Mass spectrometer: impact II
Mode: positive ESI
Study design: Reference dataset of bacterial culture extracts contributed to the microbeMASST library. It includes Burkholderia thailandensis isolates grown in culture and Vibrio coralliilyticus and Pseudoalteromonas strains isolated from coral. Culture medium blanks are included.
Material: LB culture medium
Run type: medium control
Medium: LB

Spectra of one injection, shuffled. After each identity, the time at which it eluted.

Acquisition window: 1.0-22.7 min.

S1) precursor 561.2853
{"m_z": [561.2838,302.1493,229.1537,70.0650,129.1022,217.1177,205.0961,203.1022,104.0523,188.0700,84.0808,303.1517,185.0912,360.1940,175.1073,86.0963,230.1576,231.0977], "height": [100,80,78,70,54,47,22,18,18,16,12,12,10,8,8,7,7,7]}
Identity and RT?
Ion C27H41N6O5S+, likely [M+H]+ of C27H40N6O5S; structure open. Confidence 0.95. Elutes at 181 s.
Fragment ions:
70.0650 C4H8N+
84.0808 C5H10N+
86.0963 C5H12N+
104.0523 C4H10NS+
129.1022 C6H13N2O+
175.1073 C7H15N2O3+
185.0912 C6H11N5O2+•
203.1022 C8H15N2O4+
205.0961 C9H11N5O+•
231.0977 C9H15N2O5+
561.2838 C27H41N6O5S+ (precursor)
Ranked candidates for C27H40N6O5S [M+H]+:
0.20 CSCCC(N)C(=O)NC(CCCCN)C(=O)N1CCCC1C(=O)NC(Cc1c[nH]c2ccccc12)C(=O)O (in silico)
0.80 not listed

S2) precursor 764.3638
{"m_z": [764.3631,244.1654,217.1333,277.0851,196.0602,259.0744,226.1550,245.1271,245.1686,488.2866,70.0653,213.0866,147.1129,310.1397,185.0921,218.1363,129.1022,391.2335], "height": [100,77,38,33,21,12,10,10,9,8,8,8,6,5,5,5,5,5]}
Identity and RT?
Ion C35H54N7O10S+, likely [M+H]+ of C35H53N7O10S; structure open. Likely class: Polypeptides. Confidence 0.92. Elutes at 86 s.
Fragment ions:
70.0653 C4H8N+
129.1022 C6H13N2O+
147.1129 C6H15N2O2+
185.0921 C8H13N2O3+
196.0602 C9H10NO4+
213.0866 C9H13N2O4+
217.1333 C13H17N2O+
226.1550 C11H20N3O2+
244.1654 C11H22N3O3+
764.3631 C35H54N7O10S+ (precursor)
Ranked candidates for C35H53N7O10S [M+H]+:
0.21 CS(=O)CCC(NC(=O)C(N)CCC(=O)O)C(=O)N1CCCC1C(=O)NC(Cc1ccccc1)C(=O)N1CCCC1C(=O)NC(CCCCN)C(=O)O (in silico)
0.79 not listed

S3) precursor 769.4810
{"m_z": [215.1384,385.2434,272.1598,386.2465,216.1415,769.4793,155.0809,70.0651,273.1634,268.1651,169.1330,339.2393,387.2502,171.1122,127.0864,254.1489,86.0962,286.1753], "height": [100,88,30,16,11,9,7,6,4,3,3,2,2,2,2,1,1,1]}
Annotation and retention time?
Ion formula C36H65N8O10+; adduct and structure open. Likely class: Polypeptides. Confidence 0.99. Elutes at 181 s.
Fragment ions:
70.0651 C4H8N+
155.0809 C7H11N2O2+
769.4793 C36H65N8O10+ (precursor)

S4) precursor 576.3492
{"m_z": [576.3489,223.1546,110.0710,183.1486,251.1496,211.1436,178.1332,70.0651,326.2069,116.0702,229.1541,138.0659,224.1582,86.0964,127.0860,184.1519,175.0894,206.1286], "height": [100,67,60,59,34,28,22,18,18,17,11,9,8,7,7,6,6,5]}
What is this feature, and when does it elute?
Ion C28H46N7O6+, likely [M+H]+ of C28H45N7O6; structure open. Likely class: Polypeptides. Confidence 0.98. Elutes at 207 s.
Fragment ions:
70.0651 C4H8N+
86.0964 C5H12N+
110.0710 C5H8N3+
116.0702 C5H10NO2+
127.0860 C6H11N2O+
138.0659 C6H8N3O+
206.1286 C11H16N3O+
211.1436 C11H19N2O2+
576.3489 C28H46N7O6+ (precursor)
Ranked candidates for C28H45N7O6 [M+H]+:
0.30 CC(C)CC(NC(=O)C1CCCN1C(=O)C(CC(C)C)NC(=O)C(N)Cc1cnc[nH]1)C(=O)N1CCCC1C(=O)O
0.04 CC(C)CC(N)C(=O)NC(Cc1cnc[nH]1)C(=O)N1CCCC1C(=O)NC(CC(C)C)C(=O)N1CCCC1C(=O)O (in silico)
0.66 not listed

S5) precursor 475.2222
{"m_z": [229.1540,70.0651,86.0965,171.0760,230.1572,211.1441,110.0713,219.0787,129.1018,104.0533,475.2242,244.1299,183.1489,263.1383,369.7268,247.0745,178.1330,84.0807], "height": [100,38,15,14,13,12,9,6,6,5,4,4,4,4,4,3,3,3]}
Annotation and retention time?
Ion C20H35N4O7S+, likely [M+H]+ of C20H34N4O7S; structure open. Confidence 0.95. Elutes at 218 s.
Fragment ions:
70.0651 C4H8N+
86.0965 C5H12N+
104.0533 C4H10NS+
110.0713 C5H8N3+
129.1018 C6H13N2O+
171.0760 C7H11N2O3+
211.1441 C11H19N2O2+
229.1540 C11H21N2O3+
244.1299 C10H18N3O4+
475.2242 C20H35N4O7S+ (precursor)
Ranked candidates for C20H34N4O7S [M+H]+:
0.08 CCC(C)C(NC(=O)C1CCCN1C(=O)C(CCSC)NC(=O)C(N)CC(=O)O)C(=O)O (in silico)
0.04 CSCCC(NC(=O)C(N)CC(=O)O)C(=O)N1CCCC1C(=O)NC(CC(C)C)C(=O)O (in silico)
0.88 not listed

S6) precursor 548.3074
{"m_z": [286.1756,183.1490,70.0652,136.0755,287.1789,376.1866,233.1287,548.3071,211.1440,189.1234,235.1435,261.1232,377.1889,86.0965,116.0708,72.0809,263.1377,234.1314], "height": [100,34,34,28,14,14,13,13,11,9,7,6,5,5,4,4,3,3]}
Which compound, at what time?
Ion C27H42N5O7+, likely [M+H]+ of C27H41N5O7; structure open. Likely class: Polypeptides. Confidence 0.95. Elutes at 230 s.
Fragment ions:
70.0652 C4H8N+
86.0965 C5H12N+
116.0708 C5H10NO2+
136.0755 C8H10NO+
189.1234 C8H17N2O3+
211.1440 C11H19N2O2+
233.1287 C13H17N2O2+
261.1232 C14H17N2O3+
286.1756 C13H24N3O4+
376.1866 C19H26N3O5+
548.3071 C27H42N5O7+ (precursor)
Ranked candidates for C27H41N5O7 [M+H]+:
0.07 CC(C)CC(NC(=O)C1CCCN1C(=O)C(NC(=O)C(N)Cc1ccc(O)cc1)C(C)C)C(=O)NCC(=O)O (in silico)
0.04 CCC(C)C(NC(=O)C1CCCN1C(=O)C(NC(=O)C(N)Cc1ccc(O)cc1)C(C)C)C(=O)NCC(=O)O (in silico)
0.89 not listed

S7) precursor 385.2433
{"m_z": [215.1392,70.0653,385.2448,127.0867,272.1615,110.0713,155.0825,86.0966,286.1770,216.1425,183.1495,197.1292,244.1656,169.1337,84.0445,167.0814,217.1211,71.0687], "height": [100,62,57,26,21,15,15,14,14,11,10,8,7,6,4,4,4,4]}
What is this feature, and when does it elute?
Ion C18H33N4O5+, likely [M+H]+ of C18H32N4O5; structure open. Likely class: Polypeptides. Confidence 0.98. Elutes at 80 s.
Fragment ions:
70.0653 C4H8N+
84.0445 C4H6NO+
86.0966 C5H12N+
110.0713 C5H8N3+
127.0867 C6H11N2O+
155.0825 C7H11N2O2+
169.1337 C9H17N2O+
197.1292 C10H17N2O2+
215.1392 C10H19N2O3+
244.1656 C11H22N3O3+
272.1615 C12H22N3O4+
286.1770 C13H24N3O4+
385.2448 C18H33N4O5+ (precursor)

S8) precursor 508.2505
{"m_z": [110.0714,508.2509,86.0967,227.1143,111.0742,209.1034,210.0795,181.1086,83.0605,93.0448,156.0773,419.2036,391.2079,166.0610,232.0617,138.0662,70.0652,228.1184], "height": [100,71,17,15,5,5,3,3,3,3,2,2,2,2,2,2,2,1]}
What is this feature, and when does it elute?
Ion formula C22H34N7O7+; adduct and structure open. Likely class: Polypeptides. Confidence 0.96. Elutes at 87 s.
Fragment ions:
86.0967 C5H12N+
110.0714 C5H8N3+
508.2509 C22H34N7O7+ (precursor)

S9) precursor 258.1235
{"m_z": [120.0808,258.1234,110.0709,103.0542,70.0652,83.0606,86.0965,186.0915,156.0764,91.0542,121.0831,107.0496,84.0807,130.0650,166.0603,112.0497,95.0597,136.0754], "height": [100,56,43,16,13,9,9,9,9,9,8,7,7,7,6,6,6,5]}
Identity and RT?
Ion formula C14H16N3O2+; adduct and structure open. Likely class: Carboxylic acids and derivatives. Confidence 0.99. Elutes at 157 s.
Fragment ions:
70.0652 C4H8N+
83.0606 C4H7N2+
84.0807 C5H10N+
91.0542 C7H7+
95.0597 C5H7N2+
103.0542 C8H7+
107.0496 C7H7O+
110.0709 C5H8N3+
130.0650 C9H8N+
136.0754 C8H10NO+
156.0764 C6H10N3O2+
186.0915 C12H12NO+
258.1234 C14H16N3O2+ (precursor)

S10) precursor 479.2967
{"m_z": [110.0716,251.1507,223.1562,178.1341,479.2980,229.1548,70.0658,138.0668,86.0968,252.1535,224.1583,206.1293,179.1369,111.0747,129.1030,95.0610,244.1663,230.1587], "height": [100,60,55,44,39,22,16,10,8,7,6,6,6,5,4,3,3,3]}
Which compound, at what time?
Ion formula C23H39N6O5+; adduct and structure open. Likely class: Polypeptides. Confidence 1.00. Elutes at 172 s.
Fragment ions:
70.0658 C4H8N+
86.0968 C5H12N+
110.0716 C5H8N3+
138.0668 C6H8N3O+
178.1341 C10H16N3+
206.1293 C11H16N3O+
223.1562 C11H19N4O+
229.1548 C11H21N2O3+
251.1507 C12H19N4O2+
479.2980 C23H39N6O5+ (precursor)

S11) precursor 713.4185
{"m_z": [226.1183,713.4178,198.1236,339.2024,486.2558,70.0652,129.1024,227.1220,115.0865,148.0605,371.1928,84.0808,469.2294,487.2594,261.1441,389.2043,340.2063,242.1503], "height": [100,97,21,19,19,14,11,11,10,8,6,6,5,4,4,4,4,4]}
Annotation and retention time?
Ion C32H57N8O10+, likely [M+H]+ of C32H56N8O10; structure open. Likely class: Carboxylic acids and derivatives. Confidence 0.96. Elutes at 115 s.
Fragment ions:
70.0652 C4H8N+
84.0808 C5H10N+
115.0865 C5H11N2O+
129.1024 C6H13N2O+
148.0605 C5H10NO4+
198.1236 C9H16N3O2+
226.1183 C10H16N3O3+
469.2294 C21H33N4O8+
486.2558 C21H36N5O8+
713.4178 C32H57N8O10+ (precursor)

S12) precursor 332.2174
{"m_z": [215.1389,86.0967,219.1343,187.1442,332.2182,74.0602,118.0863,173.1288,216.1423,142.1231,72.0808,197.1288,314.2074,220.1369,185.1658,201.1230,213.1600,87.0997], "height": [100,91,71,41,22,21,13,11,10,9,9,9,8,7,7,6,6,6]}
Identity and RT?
Ion C15H30N3O5+, likely [M+H]+ of C15H29N3O5; structure open. Likely class: Polypeptides. Confidence 0.98. Elutes at 110 s.
Fragment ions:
72.0808 C4H10N+
74.0602 C3H8NO+
86.0967 C5H12N+
118.0863 C5H12NO2+
142.1231 C8H16NO+
173.1288 C8H17N2O2+
185.1658 C10H21N2O+
187.1442 C9H19N2O2+
197.1288 C10H17N2O2+
201.1230 C9H17N2O3+
213.1600 C11H21N2O2+
215.1389 C10H19N2O3+
219.1343 C9H19N2O4+
314.2074 C15H28N3O4+
332.2182 C15H30N3O5+ (precursor)
Ranked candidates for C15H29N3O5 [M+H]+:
0.28 Ile-Thr-Val, CCC(C)C(N)C(=O)NC(C(=O)NC(C(=O)O)C(C)C)C(C)O
0.18 Leu-Thr-Val, CC(C)CC(N)C(=O)NC(C(=O)NC(C(=O)O)C(C)C)C(C)O
0.54 not listed

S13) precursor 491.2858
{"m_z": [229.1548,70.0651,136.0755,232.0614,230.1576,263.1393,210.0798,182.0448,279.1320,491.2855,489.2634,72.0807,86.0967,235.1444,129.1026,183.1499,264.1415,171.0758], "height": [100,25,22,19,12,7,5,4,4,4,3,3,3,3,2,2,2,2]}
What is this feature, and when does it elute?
Ion C25H39N4O6+, likely [M+H]+ of C25H38N4O6; structure open. Confidence 0.98. Elutes at 93 s.
Fragment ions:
70.0651 C4H8N+
136.0755 C8H10NO+
182.0448 C8H8NO4+
229.1548 C11H21N2O3+
232.0614 C12H10NO4+
263.1393 C14H19N2O3+
491.2855 C25H39N4O6+ (precursor)
Ranked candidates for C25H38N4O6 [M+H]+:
0.14 tyrosyl-l-valyl-l-prolyl-l-leucine, CC(C)CC(NC(=O)C1CCCN1C(=O)C(NC(=O)C(N)Cc1ccc(O)cc1)C(C)C)C(=O)O
0.04 CCC(C)C(NC(=O)C1CCCN1C(=O)C(NC(=O)C(N)Cc1ccc(O)cc1)C(C)C)C(=O)O (in silico)
0.82 not listed

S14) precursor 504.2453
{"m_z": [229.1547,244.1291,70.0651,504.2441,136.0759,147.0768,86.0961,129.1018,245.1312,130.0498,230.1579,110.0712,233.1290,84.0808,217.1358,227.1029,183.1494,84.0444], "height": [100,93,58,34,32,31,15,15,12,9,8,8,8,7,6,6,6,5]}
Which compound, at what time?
Ion formula C24H34N5O7+; adduct and structure open. Likely class: Polypeptides. Confidence 0.93. Elutes at 202 s.
Fragment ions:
70.0651 C4H8N+
84.0444 C4H6NO+
84.0808 C5H10N+
86.0961 C5H12N+
110.0712 C5H8N3+
129.1018 C6H13N2O+
130.0498 C5H8NO3+
136.0759 C8H10NO+
147.0768 C5H11N2O3+
227.1029 C10H15N2O4+
229.1547 C11H21N2O3+
233.1290 C13H17N2O2+
244.1291 C10H18N3O4+
504.2441 C24H34N5O7+ (precursor)

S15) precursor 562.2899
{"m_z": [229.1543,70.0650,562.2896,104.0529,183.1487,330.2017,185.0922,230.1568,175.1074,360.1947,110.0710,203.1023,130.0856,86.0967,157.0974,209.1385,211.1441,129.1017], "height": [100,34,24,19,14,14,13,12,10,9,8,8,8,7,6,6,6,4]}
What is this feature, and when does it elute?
Ion C24H44N5O8S+, likely [M+H]+ of C24H43N5O8S; structure open. Confidence 0.91. Elutes at 213 s.
Fragment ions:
70.0650 C4H8N+
86.0967 C5H12N+
104.0529 C4H10NS+
110.0710 C5H8N3+
129.1017 C6H13N2O+
157.0974 C7H13N2O2+
175.1074 C7H15N2O3+
185.0922 C8H13N2O3+
203.1023 C8H15N2O4+
209.1385 C9H21O5+
211.1441 C11H19N2O2+
229.1543 C11H21N2O3+
360.1947 C16H30N3O4S+
562.2896 C24H44N5O8S+ (precursor)

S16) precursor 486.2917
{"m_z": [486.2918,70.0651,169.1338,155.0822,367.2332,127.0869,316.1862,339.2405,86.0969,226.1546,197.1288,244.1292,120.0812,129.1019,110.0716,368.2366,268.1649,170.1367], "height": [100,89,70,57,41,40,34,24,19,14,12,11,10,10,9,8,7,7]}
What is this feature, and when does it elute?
Ion C22H40N5O7+, likely [M+H]+ of C22H39N5O7; structure open. Likely class: Polypeptides. Confidence 0.99. Elutes at 175 s.
Fragment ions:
70.0651 C4H8N+
86.0969 C5H12N+
110.0716 C5H8N3+
127.0869 C6H11N2O+
129.1019 C6H13N2O+
155.0822 C7H11N2O2+
169.1338 C9H17N2O+
197.1288 C10H17N2O2+
226.1546 C11H20N3O2+
244.1292 C10H18N3O4+
268.1649 C13H22N3O3+
316.1862 C14H26N3O5+
339.2405 C17H31N4O3+
367.2332 C18H31N4O4+
486.2918 C22H40N5O7+ (precursor)

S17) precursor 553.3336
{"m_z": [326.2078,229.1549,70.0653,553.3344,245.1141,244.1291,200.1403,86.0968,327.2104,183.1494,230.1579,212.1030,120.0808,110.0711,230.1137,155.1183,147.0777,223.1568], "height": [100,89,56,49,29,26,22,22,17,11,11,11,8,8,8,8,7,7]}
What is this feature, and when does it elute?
Ion C26H45N6O7+, likely [M+H]+ of C26H44N6O7; structure open. Likely class: Polypeptides. Confidence 0.97. Elutes at 235 s.
Fragment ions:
70.0653 C4H8N+
86.0968 C5H12N+
110.0711 C5H8N3+
147.0777 C5H11N2O3+
155.1183 C8H15N2O+
200.1403 C9H18N3O2+
212.1030 C9H14N3O3+
229.1549 C11H21N2O3+
230.1137 C9H16N3O4+
244.1291 C10H18N3O4+
326.2078 C16H28N3O4+
553.3344 C26H45N6O7+ (precursor)

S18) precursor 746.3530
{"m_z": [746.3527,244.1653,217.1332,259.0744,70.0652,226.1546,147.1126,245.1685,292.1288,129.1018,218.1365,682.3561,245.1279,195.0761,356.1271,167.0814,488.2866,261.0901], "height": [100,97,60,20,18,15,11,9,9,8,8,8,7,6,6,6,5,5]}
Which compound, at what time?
Ion C35H52N7O9S+, likely [M+H]+ of C35H51N7O9S; structure open. Likely class: Polypeptides. Confidence 0.93. Elutes at 223 s.
Fragment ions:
70.0652 C4H8N+
129.1018 C6H13N2O+
147.1126 C6H15N2O2+
167.0814 C8H11N2O2+
195.0761 C9H11N2O3+
217.1332 C13H17N2O+
226.1546 C11H20N3O2+
244.1653 C11H22N3O3+
682.3561 C34H48N7O8+
746.3527 C35H52N7O9S+ (precursor)
Ranked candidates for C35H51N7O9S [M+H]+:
0.20 CS(=O)CCC(NC(=O)C1CCC(=O)N1)C(=O)N1CCCC1C(=O)NC(Cc1ccccc1)C(=O)N1CCCC1C(=O)NC(CCCCN)C(=O)O (in silico)
0.80 not listed

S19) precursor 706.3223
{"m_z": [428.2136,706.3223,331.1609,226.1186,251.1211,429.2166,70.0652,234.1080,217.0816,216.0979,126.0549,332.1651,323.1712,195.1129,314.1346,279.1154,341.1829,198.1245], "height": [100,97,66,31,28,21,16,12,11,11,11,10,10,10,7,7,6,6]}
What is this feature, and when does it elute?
Ion C32H48N7O9S+, likely [M+H]+ of C32H47N7O9S; structure open. Likely class: Polypeptides. Confidence 0.96. Elutes at 211 s.
Fragment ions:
70.0652 C4H8N+
126.0549 C6H8NO2+
195.1129 C10H15N2O2+
198.1245 C9H16N3O2+
216.0979 C8H14N3O4+
217.0816 C8H13N2O5+
226.1186 C10H16N3O3+
251.1211 C13H19N2OS+
706.3223 C32H48N7O9S+ (precursor)
Ranked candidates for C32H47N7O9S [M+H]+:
0.19 CSCCC(N)C(=O)NC(Cc1ccccc1)C(=O)N1CCCC1C(=O)N1CCCC1C(=O)NC(CCC(N)=O)C(=O)NC(CO)C(=O)O (in silico)
0.81 not listed

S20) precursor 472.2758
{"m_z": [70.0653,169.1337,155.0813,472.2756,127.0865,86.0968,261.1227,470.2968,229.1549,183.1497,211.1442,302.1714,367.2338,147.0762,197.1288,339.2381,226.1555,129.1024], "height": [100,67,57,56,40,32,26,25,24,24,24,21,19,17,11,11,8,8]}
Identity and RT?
Ion C21H38N5O7+, likely [M+H]+ of C21H37N5O7; structure open. Likely class: Polypeptides. Confidence 0.93. Elutes at 141 s.
Fragment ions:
70.0653 C4H8N+
86.0968 C5H12N+
127.0865 C6H11N2O+
129.1024 C6H13N2O+
147.0762 C5H11N2O3+
155.0813 C7H11N2O2+
169.1337 C9H17N2O+
197.1288 C10H17N2O2+
211.1442 C11H19N2O2+
226.1555 C11H20N3O2+
229.1549 C11H21N2O3+
302.1714 C13H24N3O5+
367.2338 C18H31N4O4+
472.2756 C21H38N5O7+ (precursor)
Ranked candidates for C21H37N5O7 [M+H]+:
0.07 CCC(C)C(N)C(=O)NCC(=O)N1CCCC1C(=O)NC(C(=O)NC(CO)C(=O)O)C(C)C (in silico)
0.04 CC(C)CC(N)C(=O)NCC(=O)N1CCCC1C(=O)NC(C(=O)NC(CO)C(=O)O)C(C)C (in silico)
0.89 not listed

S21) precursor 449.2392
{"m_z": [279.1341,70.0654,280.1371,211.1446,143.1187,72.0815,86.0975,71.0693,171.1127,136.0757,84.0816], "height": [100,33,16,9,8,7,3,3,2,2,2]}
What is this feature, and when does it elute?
Ion C22H33N4O6+, likely [M+H]+ of C22H32N4O6; structure open. Likely class: Polypeptides. Confidence 1.00. Elutes at 143 s.
Fragment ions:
70.0654 C4H8N+
72.0815 C4H10N+
143.1187 C7H15N2O+
211.1446 C11H19N2O2+
279.1341 C14H19N2O4+

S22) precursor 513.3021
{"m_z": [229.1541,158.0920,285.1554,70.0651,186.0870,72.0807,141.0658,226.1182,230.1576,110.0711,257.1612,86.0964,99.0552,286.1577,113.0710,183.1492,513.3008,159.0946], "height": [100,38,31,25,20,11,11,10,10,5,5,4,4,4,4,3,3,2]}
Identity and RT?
Ion C23H41N6O7+, likely [M+H]+ of C23H40N6O7; structure open. Confidence 0.94. Elutes at 222 s.
Fragment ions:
70.0651 C4H8N+
72.0807 C4H10N+
86.0964 C5H12N+
99.0552 C4H7N2O+
110.0711 C5H8N3+
141.0658 C6H9N2O2+
158.0920 C6H12N3O2+
186.0870 C7H12N3O3+
226.1182 C10H16N3O3+
257.1612 C11H21N4O3+
285.1554 C12H21N4O4+
513.3008 C23H41N6O7+ (precursor)
Ranked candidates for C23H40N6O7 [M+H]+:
0.10 CCC(C)C(NC(=O)C1CCCN1C(=O)C(NC(=O)C(C)NC(=O)C(N)CC(N)=O)C(C)C)C(=O)O (in silico)
0.04 CC(C)CC(NC(=O)C1CCCN1C(=O)C(NC(=O)C(C)NC(=O)C(N)CC(N)=O)C(C)C)C(=O)O (in silico)
0.86 not listed

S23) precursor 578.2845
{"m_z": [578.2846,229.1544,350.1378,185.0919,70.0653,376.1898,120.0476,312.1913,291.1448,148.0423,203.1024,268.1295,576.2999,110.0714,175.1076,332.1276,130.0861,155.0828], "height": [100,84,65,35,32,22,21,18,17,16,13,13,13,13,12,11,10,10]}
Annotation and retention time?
Ion C24H44N5O9S+, likely [M+H]+ of C24H43N5O9S; structure open. Likely class: Polypeptides. Confidence 0.97. Elutes at 88 s.
Fragment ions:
70.0653 C4H8N+
110.0714 C5H8N3+
120.0476 C4H10NOS+
130.0861 C6H12NO2+
148.0423 C5H10NO2S+
155.0828 C7H11N2O2+
175.1076 C7H15N2O3+
185.0919 C8H13N2O3+
203.1024 C8H15N2O4+
229.1544 C11H21N2O3+
268.1295 C12H18N3O4+
332.1276 C13H22N3O5S+
350.1378 C13H24N3O6S+
376.1898 C16H30N3O5S+
578.2846 C24H44N5O9S+ (precursor)

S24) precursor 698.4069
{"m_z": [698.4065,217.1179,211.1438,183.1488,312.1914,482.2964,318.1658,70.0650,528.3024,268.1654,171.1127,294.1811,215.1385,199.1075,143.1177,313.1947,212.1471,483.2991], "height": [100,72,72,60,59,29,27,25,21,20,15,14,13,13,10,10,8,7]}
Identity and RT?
Ion C32H56N7O10+, likely [M+H]+ of C32H55N7O10; structure open. Likely class: Polypeptides. Confidence 0.98. Elutes at 223 s.
Fragment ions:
70.0650 C4H8N+
143.1177 C7H15N2O+
171.1127 C8H15N2O2+
199.1075 C9H15N2O3+
211.1438 C11H19N2O2+
217.1179 C9H17N2O4+
268.1654 C13H22N3O3+
294.1811 C15H24N3O3+
312.1914 C15H26N3O4+
318.1658 C13H24N3O6+
698.4065 C32H56N7O10+ (precursor)

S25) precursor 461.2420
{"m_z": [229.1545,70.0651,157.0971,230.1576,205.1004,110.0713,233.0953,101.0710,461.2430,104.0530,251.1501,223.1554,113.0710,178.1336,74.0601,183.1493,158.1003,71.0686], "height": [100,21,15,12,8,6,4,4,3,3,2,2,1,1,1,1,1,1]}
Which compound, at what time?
Ion formula C20H37N4O6S+; adduct and structure open. Likely class: Carboxylic acids and derivatives. Confidence 1.00. Elutes at 228 s.
Fragment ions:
70.0651 C4H8N+
101.0710 C4H9N2O+
110.0713 C5H8N3+
157.0971 C7H13N2O2+
205.1004 C8H17N2O2S+
229.1545 C11H21N2O3+
461.2430 C20H37N4O6S+ (precursor)

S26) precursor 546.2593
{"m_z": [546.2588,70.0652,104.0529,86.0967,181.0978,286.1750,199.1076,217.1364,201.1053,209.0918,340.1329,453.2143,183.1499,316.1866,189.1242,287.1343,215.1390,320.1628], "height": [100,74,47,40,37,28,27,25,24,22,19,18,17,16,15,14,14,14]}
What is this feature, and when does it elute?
Ion C23H40N5O8S+, likely [M+H]+ of C23H39N5O8S; structure open. Likely class: Polypeptides. Confidence 0.91. Elutes at 199 s.
Fragment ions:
70.0652 C4H8N+
86.0967 C5H12N+
104.0529 C4H10NS+
181.0978 C9H13N2O2+
189.1242 C8H17N2O3+
199.1076 C9H15N2O3+
201.1053 C9H17N2OS+
209.0918 C10H13N2O3+
215.1390 C10H19N2O3+
286.1750 C19H26S+•
340.1329 C15H22N3O4S+
546.2588 C23H40N5O8S+ (precursor)

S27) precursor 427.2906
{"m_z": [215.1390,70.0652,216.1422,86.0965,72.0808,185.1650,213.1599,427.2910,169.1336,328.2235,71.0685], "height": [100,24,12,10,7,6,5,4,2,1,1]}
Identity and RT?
Ion C21H39N4O5+, likely [M+H]+ of C21H38N4O5; structure open. Likely class: Polypeptides. Confidence 0.99. Elutes at 233 s.
Fragment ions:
70.0652 C4H8N+
72.0808 C4H10N+
86.0965 C5H12N+
185.1650 C10H21N2O+
213.1599 C11H21N2O2+
215.1390 C10H19N2O3+
427.2910 C21H39N4O5+ (precursor)
Ranked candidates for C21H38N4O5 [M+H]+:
0.15 CC(C)CC(NC(=O)C(N)C(C)C)C(=O)N1CCCC1C(=O)NC(C(=O)O)C(C)C
0.07 CCC(C)C(NC(=O)C(N)C(C)C)C(=O)N1CCCC1C(=O)NC(C(=O)O)C(C)C (in silico)
0.78 not listed
